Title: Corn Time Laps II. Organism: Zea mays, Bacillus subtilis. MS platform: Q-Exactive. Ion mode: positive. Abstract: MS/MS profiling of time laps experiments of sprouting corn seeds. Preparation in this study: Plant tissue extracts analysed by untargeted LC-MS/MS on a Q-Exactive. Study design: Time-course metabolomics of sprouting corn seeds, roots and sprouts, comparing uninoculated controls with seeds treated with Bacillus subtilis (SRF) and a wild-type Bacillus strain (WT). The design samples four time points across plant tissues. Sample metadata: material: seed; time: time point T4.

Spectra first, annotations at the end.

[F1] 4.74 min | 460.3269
strong (>30%): 394.296 [C23H40NO4+ (CH6O3 lost)] 406.295 [C24H40NO4+ (3 H2O lost)] 424.306 [C24H42NO5+ (2 H2O lost)] 442.317 [C24H44NO6+ (H2O lost)]
medium (5-30%): 80.050 [C5H6N+] 81.070 [C6H9+] 94.065 [C6H8N+] 95.086 [C7H11+] 162.076 [C6H12NO4+] 262.252 [C18H32N+] 274.253 280.263 [C18H34NO+] 292.263 [C19H34NO+] 304.263 376.285 [C23H38NO3+ (CH8O4 lost)] 414.300 460.323 [C24H46NO7+ (precursor)]
weak (<5%): 83.086 [C6H11+] 91.054 93.070 97.029 [C5H5O2+] 105.070 [C8H9+] 109.101 [C8H13+] 120.081 [C8H10N+] 121.101 [C9H13+] 226.107 [C11H16NO4+] 316.263 [C21H34NO+] 358.272
[F2] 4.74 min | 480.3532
strong (>30%): 206.102 [C8H16NO5+] 444.332 [C24H46NO6+ (2 H2O lost)] 462.343 [C24H48NO7+ (H2O lost)] 480.353 [C24H50NO8+ (precursor)]
medium (5-30%): 84.045 [C4H6NO+] 86.060 [C4H8NO+] 97.028 [C5H5O2+] 98.060 [C5H8NO+] 102.055 [C4H8NO2+] 114.055 [C5H8NO2+] 126.055 [C6H8NO2+] 138.055 [C7H8NO2+] 144.066 [C6H10NO3+] 168.066 [C8H10NO3+] 170.081 [C8H12NO3+] 186.076 [C8H12NO4+] 188.092 [C8H14NO4+] 204.087 [C8H14NO5+] 265.252 282.279 [C18H36NO+] 300.290 [C18H38NO2+] 306.278 324.290 342.301 [C20H40NO3+] 384.311 [C22H42NO4+ (C2H8O4 lost)] 396.311 [C23H42NO4+ (CH8O4 lost)] 408.311 [C24H42NO4+ (H8O4 lost)] 426.321 [C24H44NO5+ (3 H2O lost)]
[F3] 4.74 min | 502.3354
strong (>30%): 382.293 [C20H41NNaO4+] 502.335 [C24H49NNaO8+ (precursor)]
medium (5-30%): 143.031 [C4H8NaO4+] 340.282 [C18H39NNaO3+] 412.303 [C21H43NNaO5+ (C3H6O3 lost)] 466.314
weak (<5%): 81.070 210.074
[F4] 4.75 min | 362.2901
strong (>30%): 280.264 [C18H34NO+ (CH6O4 lost)] 298.273 [C18H36NO2+ (CH2O2 + H2O lost)] 316.284 [C18H38NO3+ (CH2O2 lost)] 362.292 [C19H40NO5+ (precursor)]
medium (5-30%): 81.070 [C6H9+] 83.085 [C6H11+] 95.086 [C7H11+] 102.055 [C4H8NO2+] 109.101 [C8H13+] 120.066 [C4H10NO3+] 121.101 [C9H13+] 173.117 [C9H17O3+] 262.253 [C18H32N+] 344.280 [C19H38NO4+ (H2O lost)]
weak (<5%): 79.054 84.044 93.070 97.101 [C7H13+] 107.086 123.117 129.018 135.117 238.253 250.252 251.237 263.239
[F5] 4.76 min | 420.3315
strong (>30%): 86.060 [C4H8NO+] 146.081 [C6H12NO3+] 402.322 [C22H44NO5+ (H2O lost)] 420.332 [C22H46NO6+ (precursor)]
medium (5-30%): 88.076 [C4H10NO+] 95.086 [C7H11+] 104.070 [C4H10NO2+] 116.071 [C5H10NO2+] 118.086 [C5H12NO2+] 324.289 [C20H38NO2+ (C2H8O4 lost)] 342.300 [C20H40NO3+ (C2H6O3 lost)] 366.301 [C22H40NO3+ (3 H2O lost)] 384.311 [C22H42NO4+ (2 H2O lost)]
weak (<5%): 100.076 109.101 188.092 294.278 [C19H36NO+] 306.277 322.272
[F6] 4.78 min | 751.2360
strong (>30%): 133.065 [C9H9O+] 161.060 [C10H9O2+] 215.068 [C11H12NaO3+]
medium (5-30%): 105.070 [C8H9+] 147.044 [C9H7O2+] 176.045 [C8H9NaO3+•] 177.054 [C10H9O3+] 184.049 [C10H9NaO2+•] 185.057 [C10H10NaO2+] 191.070 [C11H11O3+] 193.086 [C11H13O3+] 230.056 231.063 [C11H12NaO4+] 395.111 587.190
weak (<5%): 209.082 707.244
[F7] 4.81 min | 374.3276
strong (>30%): 102.091 [C5H12NO+] 374.327 [C21H44NO4+ (precursor)]
medium (5-30%): 81.070 [C6H9+] 95.086 [C7H11+] 107.086 [C8H11+] 109.101 [C8H13+] 158.118 [C8H16NO2+] 173.118 [C9H17O3+] 187.133 [C10H19O3+] 316.285 [C18H38NO3+ (C3H6O lost)] 338.306 [C21H40NO2+ (2 H2O lost)] 356.316 [C21H42NO3+ (H2O lost)]
weak (<5%): 79.054 83.086 93.070 [C7H9+] 97.101 100.076 [C5H10NO+] 121.101 125.096 133.101 155.107 [C9H15O2+] 159.117 177.128 203.128 241.180 275.200 280.263 298.273
[F8] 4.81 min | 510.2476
strong (>30%): 202.050 [C11H8NO3+] 510.248 [C29H36NO7+ (precursor)]
medium (5-30%): 148.039 [C8H6NO2+] 189.164 [C14H21+]
weak (<5%): 95.085 [C7H11+] 105.070 106.029 [C6H4NO+] 109.102 113.137 119.085 122.060 133.101 141.914 145.102 147.117 160.040 219.828 238.140
[F9] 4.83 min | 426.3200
strong (>30%): 285.242 [C17H33O3+] 380.317 [C23H42NO3+ (CH2O2 lost)] 426.323 [C24H44NO5+ (precursor)]
medium (5-30%): 81.070 [C6H9+] 95.086 [C7H11+] 310.108 366.299 [C22H40NO3+ (C2H4O2 lost)] 408.311 [C24H42NO4+ (H2O lost)]
weak (<5%): 97.101 [C7H13+]
[F10] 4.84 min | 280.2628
strong (>30%): 280.263 [C18H34NO+ (precursor)]
medium (5-30%): 79.054 [C6H7+] 81.070 [C6H9+] 83.086 [C6H11+] 93.070 [C7H9+] 95.086 [C7H11+] 109.101 [C8H13+] 250.253 [C17H32N+ (CH2O lost)] 262.253 [C18H32N+ (H2O lost)]
weak (<5%): 80.050 [C5H6N+] 82.065 [C5H8N+] 86.060 [C4H8NO+] 91.054 [C7H7+] 94.065 [C6H8N+] 96.081 [C6H10N+] 97.101 [C7H13+] 98.060 [C5H8NO+] 100.076 [C5H10NO+] 105.070 [C8H9+] 107.086 [C8H11+] 112.076 [C6H10NO+] 119.086 [C9H11+] 121.101 [C9H13+] 122.096 [C8H12N+] 123.116 [C9H15+] 133.101 [C10H13+] 135.117 [C10H15+] 154.123 [C9H16NO+]
[F11] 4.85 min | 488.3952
strong (>30%): 216.160 [C11H22NO3+] 488.395 [C27H54NO6+ (precursor)]
medium (5-30%): 198.149 [C11H20NO2+] 272.186 [C14H26NO4+] 298.273 [C18H36NO2+] 316.285 [C18H38NO3+] 452.374 [C27H50NO4+ (2 H2O lost)] 470.385 [C27H52NO5+ (H2O lost)]
weak (<5%): 81.070 95.085 109.101 214.143 280.264
[F12] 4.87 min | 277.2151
strong (>30%): 93.070 [C7H9+] 277.216 [C18H29O2+ (precursor)]
medium (5-30%): 79.054 [C6H7+] 81.070 [C6H9+] 83.086 [C6H11+] 87.044 [C4H7O2+] 91.054 [C7H7+] 95.086 [C7H11+] 97.101 [C7H13+] 105.070 [C8H9+] 107.086 [C8H11+] 109.101 [C8H13+] 111.080 [C7H11O+] 119.086 [C9H11+] 121.101 [C9H13+] 133.101 [C10H13+] 135.117 [C10H15+] 145.101 [C11H13+] 147.117 [C11H15+] 149.132 [C11H17+] 151.112 [C10H15O+] 161.133 [C12H17+] 163.148 [C12H19+] 171.117 172.097 175.148 [C13H19+] 221.154 [C14H21O2+ (C4H8 lost)] 259.205 [C18H27O+ (H2O lost)]
[F13] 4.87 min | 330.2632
strong (>30%): 79.054 [C6H7+] 81.070 [C6H9+] 83.086 [C6H11+] 93.070 [C7H9+] 95.086 [C7H11+] 107.086 [C8H11+] 109.101 [C8H13+] 119.086 [C9H11+] 121.101 [C9H13+] 139.112 [C9H15O+] 155.107 [C9H15O2+] 173.117 [C9H17O3+] 277.216 [C18H29O2+ (2 H2O + NH3 lost)] 295.226 [C18H31O3+ (H2O + NH3 lost)]
medium (5-30%): 83.049 [C5H7O+] 91.054 [C7H7+] 97.101 [C7H13+] 105.070 [C8H9+] 123.117 [C9H15+] 125.096 [C8H13O+] 133.101 [C10H13+] 135.117 [C10H15+] 137.096 [C9H13O+] 147.117 [C11H15+] 149.132 [C11H17+] 161.133 [C12H17+] 193.122 211.133
[F14] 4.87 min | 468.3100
strong (>30%): 104.107 [C5H14NO+] 184.073 [C5H15NO4P+]
medium (5-30%): 86.097 [C5H12N+] 450.296 [C22H45NO6P+ (H2O lost)]
weak (<5%): 109.101 125.000 [C2H6O4P+] 173.183 285.241 299.973 306.890 309.668 370.008
[F15] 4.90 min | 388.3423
strong (>30%): 116.107 [C6H14NO+] 388.342 [C22H46NO4+ (precursor)]
medium (5-30%): 114.091 [C6H12NO+] 172.133 [C9H18NO2+] 280.263 298.273 [C18H36NO2+ (C4H10O2 lost)] 316.284 [C18H38NO3+ (C4H8O lost)] 352.321 [C22H42NO2+ (2 H2O lost)] 370.332 [C22H44NO3+ (H2O lost)]
weak (<5%): 81.070 83.086 86.097 95.086 [C7H11+] 102.055 109.101 322.310
[F16] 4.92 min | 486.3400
strong (>30%): 366.298 [C20H41NNaO3+] 486.340 [C24H49NNaO7+ (precursor)]
medium (5-30%): 143.031 [C4H8NaO4+] 324.287 [C18H39NNaO2+] 396.309 450.319
weak (<5%): 162.055 [C9H8NO2+]
[F17] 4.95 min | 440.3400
strong (>30%): 394.332 [C24H44NO3+ (CH2O2 lost)] 440.337 [C25H46NO5+ (precursor)]
medium (5-30%): 81.070 [C6H9+] 83.086 [C6H11+] 86.096 [C5H12N+] 109.101 [C8H13+] 137.096 [C9H13O+] 173.117 [C9H17O3+] 277.216 [C18H29O2+] 292.100 299.260 308.258 [C19H34NO2+] 380.315 [C23H42NO3+ (C2H4O2 lost)] 422.327 [C25H44NO4+ (H2O lost)]
weak (<5%): 95.085 [C7H11+] 97.101 125.096 132.102 151.111 250.179 [C15H24NO2+] 268.190 [C15H26NO3+] 282.205 306.243 [C19H32NO2+] 309.242 [C19H33O3+] 362.303 372.163 376.321 [C24H42NO2+ (CH2O2 + H2O lost)] 390.177
[F18] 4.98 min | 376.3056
strong (>30%): 81.070 [C6H9+] 109.101 [C8H13+] 125.096 [C8H13O+] 149.060 [C9H9O2+] 155.107 [C9H15O2+] 173.117 [C9H17O3+] 187.133 [C10H19O3+] 203.128 [C10H19O4+] 277.216 [C18H29O2+ (C2H13NO3 lost)]
medium (5-30%): 79.054 [C6H7+] 83.086 [C6H11+] 93.070 [C7H9+] 95.086 [C7H11+] 97.101 [C7H13+] 99.080 [C6H11O+] 107.085 [C8H11+] 135.080 [C9H11O+] 135.117 [C10H15+] 149.133 [C11H17+] 151.112 [C10H15O+] 155.143 [C10H19O+] 159.117 [C12H15+] 177.127 [C12H17O+] 209.154 241.178 259.205 [C18H27O+] 291.232 [C19H31O2+ (CH11NO3 lost)] 309.242 [C19H33O3+ (CH9NO2 lost)]
[F19] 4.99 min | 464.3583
strong (>30%): 326.305 [C20H40NO2+] 428.337 [C24H46NO5+ (2 H2O lost)] 446.348 [C24H48NO6+ (H2O lost)] 464.359 [C24H50NO7+ (precursor)]
medium (5-30%): 81.070 [C6H9+] 84.045 [C4H6NO+] 95.086 [C7H11+] 97.028 [C5H5O2+] 102.055 [C4H8NO2+] 144.066 [C6H10NO3+] 186.076 [C8H12NO4+] 266.284 [C18H36N+] 278.283 284.294 [C18H38NO+] 308.294 350.306 [C22H40NO2+] 368.316 [C22H42NO3+ (C2H8O4 lost)] 380.316 [C23H42NO3+ (CH8O4 lost)] 410.327 [C24H44NO4+ (3 H2O lost)]
weak (<5%): 83.086 97.101 109.101 [C8H13+] 126.055 [C6H8NO2+] 204.087 [C8H14NO5+] 254.285 296.294 [C19H38NO+] 302.305 [C18H40NO2+] 392.314
[F20] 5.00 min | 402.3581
strong (>30%): 130.123 [C7H16NO+] 402.358 [C23H48NO4+ (precursor)]
medium (5-30%): 81.070 [C6H9+] 95.086 [C7H11+] 128.107 [C7H14NO+] 186.149 [C10H20NO2+] 280.263 298.273 [C18H36NO2+] 316.284 [C18H38NO3+ (C5H10O lost)] 366.337 [C23H44NO2+ (2 H2O lost)] 384.347 [C23H46NO3+ (H2O lost)]
weak (<5%): 83.086 86.096 97.101 102.055 109.101 188.128 336.325

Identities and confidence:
F1 (460.3269): Ion C24H46NO7+, likely [M+H]+ of C24H45NO7; structure open.
F2 (480.3532): The ion is C24H50NO8+.
F3 (502.3354): Ion C24H49NNaO8+, likely [M+Na]+ of C24H49NO8; structure open. This ion alone may not settle the call.
F4 (362.2901): Ion C19H40NO5+, likely [M+H]+ of C19H39NO5; structure open.
F5 (420.3315): Ion C22H46NO6+, likely [M+H]+ of C22H45NO6; structure open.
F6 (751.2360): Ion C40H40NaO13+, likely [M+Na]+ of C40H40O13; structure open.
F7 (374.3276): The ion is C21H44NO4+.
F8 (510.2476): The ion is C29H36NO7+.
F9 (426.3200): The ion is C24H44NO5+.
F10 (280.2628): The ion is C18H34NO+.
F11 (488.3952): Ion C27H54NO6+; neutral C27H53NO6, RDBE 2; structure open.
F12 (277.2151): The ion is C18H29O2+.
F13 (330.2632): Ion C18H36NO4+, likely [M+NH4]+ of C18H32O4; structure open.
F14 (468.3100): Lipid: LPC 14:0 (C22H46NO7P, [M+H]+). Branching and the place of the chain on the backbone are not determined.
F15 (388.3423): Ion formula probably C22H46NO4+.
F16 (486.3400): Ion C24H49NNaO7+, likely [M+Na]+ of C24H49NO7; structure open.
F17 (440.3400): The ion is C25H46NO5+.
F18 (376.3056): Ion C20H42NO5+, likely [M+NH4]+ of C20H38O5; structure open. Likely class: Fatty Acyls.
F19 (464.3583): Ion C24H50NO7+, likely [M+H]+ of C24H49NO7; structure open.
F20 (402.3581): Ion C23H48NO4+, likely [M+H]+ of C23H47NO4; structure open.
